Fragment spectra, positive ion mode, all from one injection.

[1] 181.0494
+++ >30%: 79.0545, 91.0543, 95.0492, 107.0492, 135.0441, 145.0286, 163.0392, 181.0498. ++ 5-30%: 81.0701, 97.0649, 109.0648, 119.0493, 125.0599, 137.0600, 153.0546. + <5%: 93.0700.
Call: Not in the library, but it fragments like Cantharidin (CC12C(=O)OC(=O)C1(C)C1CCC2O1) offset by -16.0313 = -CH4. Likely C9H8O4, observed as [M+H]+. The link is tentative. tR 0.0 min.
Peaks: 181.0498 C9H9O4+ (precursor); 163.0392 C9H7O3+ (loss of H2O); 153.0546 C8H9O3+ (loss of CO); 137.0600 C8H9O2+ (loss of CO2); 135.0441 C8H7O2+ (loss of CH2O2); 125.0599 C7H9O2+ (loss of C2O2); 109.0648 C7H9O+ (loss of C2O3); 107.0492 C7H7O+ (loss of C2H2O3); 95.0492 C6H7O+ (loss of C3H2O3); 93.0700 C7H9+ (loss of C2O4); 91.0543 C7H7+ (loss of C2H2O4); 81.0701 C6H9+ (loss of C3O4); 79.0545 C6H7+

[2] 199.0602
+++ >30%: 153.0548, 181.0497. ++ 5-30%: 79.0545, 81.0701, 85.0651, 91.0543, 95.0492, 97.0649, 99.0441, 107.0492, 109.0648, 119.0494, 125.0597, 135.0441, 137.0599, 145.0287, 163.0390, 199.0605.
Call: Likely formula C9H10O5 ([M+H]+, ion C9H11O5+). Estimated probability 0.84. tR 0.0 min.
Peaks: 199.0605 C9H11O5+ (precursor); 181.0497 C9H9O4+ (loss of H2O); 163.0390 C9H7O3+ (loss of 2 H2O); 153.0548 C8H9O3+ (loss of CH2O2); 145.0287 C9H5O2+ (loss of 3 H2O); 137.0599 C8H9O2+ (loss of CH2O3); 135.0441 C8H7O2+ (loss of CH2O2 + H2O); 125.0597 C7H9O2+ (loss of C2H2O3); 119.0494 C8H7O+ (loss of CH4O4); 109.0648 C7H9O+ (loss of C2H2O4); 107.0492 C7H7O+ (loss of C2H4O4); 99.0441 C5H7O2+; 97.0649 C6H9O+; 95.0492 C6H7O+; 91.0543 C7H7+; 85.0651 C5H9O+; 81.0701 C6H9+; 79.0545 C6H7+

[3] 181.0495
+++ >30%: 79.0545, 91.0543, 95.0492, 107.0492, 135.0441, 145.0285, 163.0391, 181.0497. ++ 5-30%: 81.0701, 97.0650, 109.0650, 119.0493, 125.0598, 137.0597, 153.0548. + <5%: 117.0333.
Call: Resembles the [M+H]+ spectrum of Cantharidin (CC12C(=O)OC(=O)C1(C)C1CCC2O1, m/z 197.0808); the precursor differs by -CH4. Likely C9H8O4, observed as [M+H]+. The scaffold is a hypothesis. tR 0.1 min.
Peaks: 181.0497 C9H9O4+ (precursor); 163.0391 C9H7O3+ (loss of H2O); 153.0548 C8H9O3+ (loss of CO); 137.0597 C8H9O2+ (loss of CO2); 135.0441 C8H7O2+ (loss of CH2O2); 125.0598 C7H9O2+ (loss of C2O2); 117.0333 C8H5O+ (loss of CH2O2 + H2O); 109.0650 C7H9O+ (loss of C2O3); 107.0492 C7H7O+ (loss of C2H2O3); 95.0492 C6H7O+ (loss of C3H2O3); 91.0543 C7H7+ (loss of C2H2O4); 81.0701 C6H9+ (loss of C3O4); 79.0545 C6H7+

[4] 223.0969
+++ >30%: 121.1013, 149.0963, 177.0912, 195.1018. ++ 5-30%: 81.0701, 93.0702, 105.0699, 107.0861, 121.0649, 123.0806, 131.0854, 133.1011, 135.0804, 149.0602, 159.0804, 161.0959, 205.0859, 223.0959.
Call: Likely formula C12H14O4 ([M+H]+, ion C12H15O4+). Estimated probability 0.85. tR 0.2 min.
Peaks: 223.0959 C12H15O4+ (precursor); 205.0859 C12H13O3+ (loss of H2O); 195.1018 C11H15O3+ (loss of CO); 177.0912 C11H13O2+ (loss of CH2O2); 161.0959 C11H13O+ (loss of CH2O3); 159.0804 C11H11O+ (loss of CH2O2 + H2O); 149.0963 C10H13O+ (loss of C2H2O3); 149.0602 C9H9O2+ (loss of C3H6O2); 135.0804 C9H11O+ (loss of C3H4O3); 133.1011 C10H13+ (loss of C2H2O4); 131.0854 C10H11+ (loss of C2H4O4); 123.0806 C8H11O+; 121.1013 C9H13+; 121.0649 C8H9O+; 107.0861 C8H11+; 105.0699 C8H9+; 93.0702 C7H9+; 81.0701 C6H9+

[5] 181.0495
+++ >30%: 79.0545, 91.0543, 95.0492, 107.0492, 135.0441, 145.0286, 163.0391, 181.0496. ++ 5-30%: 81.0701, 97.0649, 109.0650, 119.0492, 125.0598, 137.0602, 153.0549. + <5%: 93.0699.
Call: Level 3: related to the [M+H]+ ion of Cantharidin, CC12C(=O)OC(=O)C1(C)C1CCC2O1, with -CH4 (-16.0313 Da). Likely C9H8O4, observed as [M+H]+. The scaffold is a hypothesis. tR 0.2 min.
Peaks: 181.0496 C9H9O4+ (precursor); 163.0391 C9H7O3+ (loss of H2O); 153.0549 C8H9O3+ (loss of CO); 137.0602 C8H9O2+ (loss of CO2); 135.0441 C8H7O2+ (loss of CH2O2); 125.0598 C7H9O2+ (loss of C2O2); 109.0650 C7H9O+ (loss of C2O3); 107.0492 C7H7O+ (loss of C2H2O3); 95.0492 C6H7O+ (loss of C3H2O3); 93.0699 C7H9+ (loss of C2O4); 91.0543 C7H7+ (loss of C2H2O4); 81.0701 C6H9+ (loss of C3O4); 79.0545 C6H7+

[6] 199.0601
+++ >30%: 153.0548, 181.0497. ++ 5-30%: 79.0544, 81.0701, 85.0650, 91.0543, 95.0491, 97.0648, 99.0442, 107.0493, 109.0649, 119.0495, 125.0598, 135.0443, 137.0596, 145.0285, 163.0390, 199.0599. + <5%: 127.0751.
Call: Likely formula C9H10O5 ([M+H]+, ion C9H11O5+). Estimated probability 0.84. tR 0.2 min.
Peaks: 199.0599 C9H11O5+ (precursor); 181.0497 C9H9O4+ (loss of H2O); 163.0390 C9H7O3+ (loss of 2 H2O); 153.0548 C8H9O3+ (loss of CH2O2); 145.0285 C9H5O2+ (loss of 3 H2O); 137.0596 C8H9O2+ (loss of CH2O3); 135.0443 C8H7O2+ (loss of CH2O2 + H2O); 127.0751 C7H11O2+ (loss of C2O3); 125.0598 C7H9O2+ (loss of C2H2O3); 119.0495 C8H7O+ (loss of CH4O4); 109.0649 C7H9O+ (loss of C2H2O4); 107.0493 C7H7O+ (loss of C2H4O4); 99.0442 C5H7O2+; 97.0648 C6H9O+; 95.0491 C6H7O+; 91.0543 C7H7+; 85.0650 C5H9O+; 81.0701 C6H9+; 79.0544 C6H7+

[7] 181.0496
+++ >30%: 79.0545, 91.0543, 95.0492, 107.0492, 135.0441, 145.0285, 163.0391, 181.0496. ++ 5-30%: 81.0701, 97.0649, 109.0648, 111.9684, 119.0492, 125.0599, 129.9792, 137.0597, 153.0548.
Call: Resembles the [M+H]+ spectrum of Cantharidin (CC12C(=O)OC(=O)C1(C)C1CCC2O1, m/z 197.0808); the precursor differs by -CH4. That gives C9H8O4 ([M+H]+). The scaffold is a hypothesis. tR 0.3 min.
Peaks: 181.0496 C9H9O4+ (precursor); 163.0391 C9H7O3+ (loss of H2O); 153.0548 C8H9O3+ (loss of CO); 137.0597 C8H9O2+ (loss of CO2); 135.0441 C8H7O2+ (loss of CH2O2); 125.0599 C7H9O2+ (loss of C2O2); 109.0648 C7H9O+ (loss of C2O3); 107.0492 C7H7O+ (loss of C2H2O3); 95.0492 C6H7O+ (loss of C3H2O3); 91.0543 C7H7+ (loss of C2H2O4); 81.0701 C6H9+ (loss of C3O4); 79.0545 C6H7+

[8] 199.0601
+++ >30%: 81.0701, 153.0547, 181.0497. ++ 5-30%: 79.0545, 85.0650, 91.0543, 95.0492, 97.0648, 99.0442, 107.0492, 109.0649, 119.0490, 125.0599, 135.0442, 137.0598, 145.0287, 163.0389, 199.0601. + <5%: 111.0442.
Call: Likely formula C9H10O5 ([M+H]+, ion C9H11O5+). Estimated probability 0.84. tR 0.3 min.
Peaks: 199.0601 C9H11O5+ (precursor); 181.0497 C9H9O4+ (loss of H2O); 163.0389 C9H7O3+ (loss of 2 H2O); 153.0547 C8H9O3+ (loss of CH2O2); 145.0287 C9H5O2+ (loss of 3 H2O); 137.0598 C8H9O2+ (loss of CH2O3); 135.0442 C8H7O2+ (loss of CH2O2 + H2O); 125.0599 C7H9O2+ (loss of C2H2O3); 119.0490 C8H7O+ (loss of CH4O4); 111.0442 C6H7O2+ (loss of C3H4O3); 109.0649 C7H9O+ (loss of C2H2O4); 107.0492 C7H7O+ (loss of C2H4O4); 99.0442 C5H7O2+; 97.0648 C6H9O+; 95.0492 C6H7O+; 91.0543 C7H7+; 85.0650 C5H9O+; 81.0701 C6H9+; 79.0545 C6H7+

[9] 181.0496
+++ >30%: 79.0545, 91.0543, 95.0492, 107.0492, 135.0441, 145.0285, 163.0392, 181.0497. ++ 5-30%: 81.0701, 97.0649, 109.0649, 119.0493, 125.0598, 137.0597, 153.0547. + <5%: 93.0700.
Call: Level 3: related to the [M+H]+ ion of Cantharidin, CC12C(=O)OC(=O)C1(C)C1CCC2O1, with -CH4 (-16.0313 Da). So [M+H]+ of C9H8O4. The scaffold is a hypothesis. tR 0.4 min.
Peaks: 181.0497 C9H9O4+ (precursor); 163.0392 C9H7O3+ (loss of H2O); 153.0547 C8H9O3+ (loss of CO); 137.0597 C8H9O2+ (loss of CO2); 135.0441 C8H7O2+ (loss of CH2O2); 125.0598 C7H9O2+ (loss of C2O2); 109.0649 C7H9O+ (loss of C2O3); 107.0492 C7H7O+ (loss of C2H2O3); 95.0492 C6H7O+ (loss of C3H2O3); 93.0700 C7H9+ (loss of C2O4); 91.0543 C7H7+ (loss of C2H2O4); 81.0701 C6H9+ (loss of C3O4); 79.0545 C6H7+

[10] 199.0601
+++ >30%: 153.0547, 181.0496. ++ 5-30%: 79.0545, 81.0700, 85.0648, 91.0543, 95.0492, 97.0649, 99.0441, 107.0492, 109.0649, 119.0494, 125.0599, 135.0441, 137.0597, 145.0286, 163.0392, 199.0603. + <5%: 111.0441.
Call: Likely formula C9H10O5 ([M+H]+, ion C9H11O5+). Estimated probability 0.84. tR 0.4 min.
Peaks: 199.0603 C9H11O5+ (precursor); 181.0496 C9H9O4+ (loss of H2O); 163.0392 C9H7O3+ (loss of 2 H2O); 153.0547 C8H9O3+ (loss of CH2O2); 145.0286 C9H5O2+ (loss of 3 H2O); 137.0597 C8H9O2+ (loss of CH2O3); 135.0441 C8H7O2+ (loss of CH2O2 + H2O); 125.0599 C7H9O2+ (loss of C2H2O3); 119.0494 C8H7O+ (loss of CH4O4); 111.0441 C6H7O2+ (loss of C3H4O3); 109.0649 C7H9O+ (loss of C2H2O4); 107.0492 C7H7O+ (loss of C2H4O4); 99.0441 C5H7O2+; 97.0649 C6H9O+; 95.0492 C6H7O+; 91.0543 C7H7+; 85.0648 C5H9O+; 81.0700 C6H9+; 79.0545 C6H7+

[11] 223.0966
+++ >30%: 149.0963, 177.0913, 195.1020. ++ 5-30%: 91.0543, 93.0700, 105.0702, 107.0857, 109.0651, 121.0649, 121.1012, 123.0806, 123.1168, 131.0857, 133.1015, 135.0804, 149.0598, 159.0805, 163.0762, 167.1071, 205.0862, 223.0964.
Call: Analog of Cantharidin (CC12C(=O)OC(=O)C1(C)C1CCC2O1); mass difference +26.0157, +C2H2. Ion C12H15O4+, neutral C12H14O4. Most simply C2H2 more (two carbons and a double bond), position undetermined. The scaffold is a hypothesis. tR 0.4 min.
Peaks: 223.0964 C12H15O4+ (precursor); 205.0862 C12H13O3+ (loss of H2O); 195.1020 C11H15O3+ (loss of CO); 177.0913 C11H13O2+ (loss of CH2O2); 167.1071 C10H15O2+ (loss of C2O2); 163.0762 C10H11O2+ (loss of C2H4O2); 159.0805 C11H11O+ (loss of CH2O2 + H2O); 149.0963 C10H13O+ (loss of C2H2O3); 149.0598 C9H9O2+ (loss of C3H6O2); 135.0804 C9H11O+ (loss of C3H4O3); 133.1015 C10H13+ (loss of C2H2O4); 131.0857 C10H11+ (loss of C2H4O4); 123.1168 C9H15+ (loss of C3O4); 123.0806 C8H11O+; 121.1012 C9H13+; 121.0649 C8H9O+; 109.0651 C7H9O+; 107.0857 C8H11+; 105.0702 C8H9+; 93.0700 C7H9+; 91.0543 C7H7+

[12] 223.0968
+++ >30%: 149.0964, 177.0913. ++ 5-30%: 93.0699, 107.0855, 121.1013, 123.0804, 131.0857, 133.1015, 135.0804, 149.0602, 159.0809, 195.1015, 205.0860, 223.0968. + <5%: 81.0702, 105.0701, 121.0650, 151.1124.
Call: Ion formula C12H15O4+; adduct and structure open. Estimated probability 1.00. tR 0.5 min.
Peaks: 223.0968 C12H15O4+ (precursor); 205.0860 C12H13O3+ (loss of H2O); 195.1015 C11H15O3+ (loss of CO); 177.0913 C11H13O2+ (loss of CH2O2); 159.0809 C11H11O+ (loss of CH2O2 + H2O); 151.1124 C10H15O+ (loss of C2O3); 149.0964 C10H13O+ (loss of C2H2O3); 149.0602 C9H9O2+ (loss of C3H6O2); 135.0804 C9H11O+ (loss of C3H4O3); 133.1015 C10H13+ (loss of C2H2O4); 131.0857 C10H11+ (loss of C2H4O4); 123.0804 C8H11O+; 121.1013 C9H13+; 121.0650 C8H9O+; 107.0855 C8H11+; 105.0701 C8H9+; 93.0699 C7H9+; 81.0702 C6H9+

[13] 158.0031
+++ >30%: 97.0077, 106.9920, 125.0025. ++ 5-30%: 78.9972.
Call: Not annotated. tR 0.5 min.

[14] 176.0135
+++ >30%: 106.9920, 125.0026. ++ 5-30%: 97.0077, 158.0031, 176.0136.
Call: Unassigned. tR 0.5 min.

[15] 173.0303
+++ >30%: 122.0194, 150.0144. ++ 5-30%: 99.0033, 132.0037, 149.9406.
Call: Unassigned. tR 0.5 min.

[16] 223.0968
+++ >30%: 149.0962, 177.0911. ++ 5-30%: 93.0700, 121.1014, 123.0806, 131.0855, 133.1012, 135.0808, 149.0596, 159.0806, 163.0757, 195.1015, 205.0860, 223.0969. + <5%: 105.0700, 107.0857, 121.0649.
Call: Likely formula C12H14O4 ([M+H]+, ion C12H15O4+). Estimated probability 0.86. tR 0.7 min.
Peaks: 223.0969 C12H15O4+ (precursor); 205.0860 C12H13O3+ (loss of H2O); 195.1015 C11H15O3+ (loss of CO); 177.0911 C11H13O2+ (loss of CH2O2); 163.0757 C10H11O2+ (loss of C2H4O2); 159.0806 C11H11O+ (loss of CH2O2 + H2O); 149.0962 C10H13O+ (loss of C2H2O3); 149.0596 C9H9O2+ (loss of C3H6O2); 135.0808 C9H11O+ (loss of C3H4O3); 133.1012 C10H13+ (loss of C2H2O4); 131.0855 C10H11+ (loss of C2H4O4); 123.0806 C8H11O+; 121.1014 C9H13+; 121.0649 C8H9O+; 107.0857 C8H11+; 105.0700 C8H9+; 93.0700 C7H9+

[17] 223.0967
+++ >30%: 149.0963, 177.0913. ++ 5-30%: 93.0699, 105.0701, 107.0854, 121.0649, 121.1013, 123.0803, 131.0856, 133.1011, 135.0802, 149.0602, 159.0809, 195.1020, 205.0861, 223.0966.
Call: Likely formula C12H14O4 ([M+H]+, ion C12H15O4+). Estimated probability 0.86. tR 0.8 min.
Peaks: 223.0966 C12H15O4+ (precursor); 205.0861 C12H13O3+ (loss of H2O); 195.1020 C11H15O3+ (loss of CO); 177.0913 C11H13O2+ (loss of CH2O2); 159.0809 C11H11O+ (loss of CH2O2 + H2O); 149.0963 C10H13O+ (loss of C2H2O3); 149.0602 C9H9O2+ (loss of C3H6O2); 135.0802 C9H11O+ (loss of C3H4O3); 133.1011 C10H13+ (loss of C2H2O4); 131.0856 C10H11+ (loss of C2H4O4); 123.0803 C8H11O+; 121.1013 C9H13+; 121.0649 C8H9O+; 107.0854 C8H11+; 105.0701 C8H9+; 93.0699 C7H9+

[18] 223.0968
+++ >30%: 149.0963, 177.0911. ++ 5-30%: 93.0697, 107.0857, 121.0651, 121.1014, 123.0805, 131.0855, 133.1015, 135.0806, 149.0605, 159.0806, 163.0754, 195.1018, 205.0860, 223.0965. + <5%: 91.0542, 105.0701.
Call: Level 3: related to the [M+H]+ ion of Cantharidin, CC12C(=O)OC(=O)C1(C)C1CCC2O1, with +C2H2 (+26.0157 Da). Ion C12H15O4+, neutral C12H14O4. Reads as C2H2 more (two carbons and a double bond). Treat the relationship as a lead only. tR 0.9 min.
Peaks: 223.0965 C12H15O4+ (precursor); 205.0860 C12H13O3+ (loss of H2O); 195.1018 C11H15O3+ (loss of CO); 177.0911 C11H13O2+ (loss of CH2O2); 163.0754 C10H11O2+ (loss of C2H4O2); 159.0806 C11H11O+ (loss of CH2O2 + H2O); 149.0963 C10H13O+ (loss of C2H2O3); 149.0605 C9H9O2+ (loss of C3H6O2); 135.0806 C9H11O+ (loss of C3H4O3); 133.1015 C10H13+ (loss of C2H2O4); 131.0855 C10H11+ (loss of C2H4O4); 123.0805 C8H11O+; 121.1014 C9H13+; 121.0651 C8H9O+; 107.0857 C8H11+; 105.0701 C8H9+; 93.0697 C7H9+; 91.0542 C7H7+

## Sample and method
Acquired on: Q Exactive
Study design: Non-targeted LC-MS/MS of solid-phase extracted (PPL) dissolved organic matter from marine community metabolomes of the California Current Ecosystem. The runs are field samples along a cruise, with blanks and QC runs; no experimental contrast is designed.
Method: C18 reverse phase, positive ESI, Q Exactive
Run type: blank
Study: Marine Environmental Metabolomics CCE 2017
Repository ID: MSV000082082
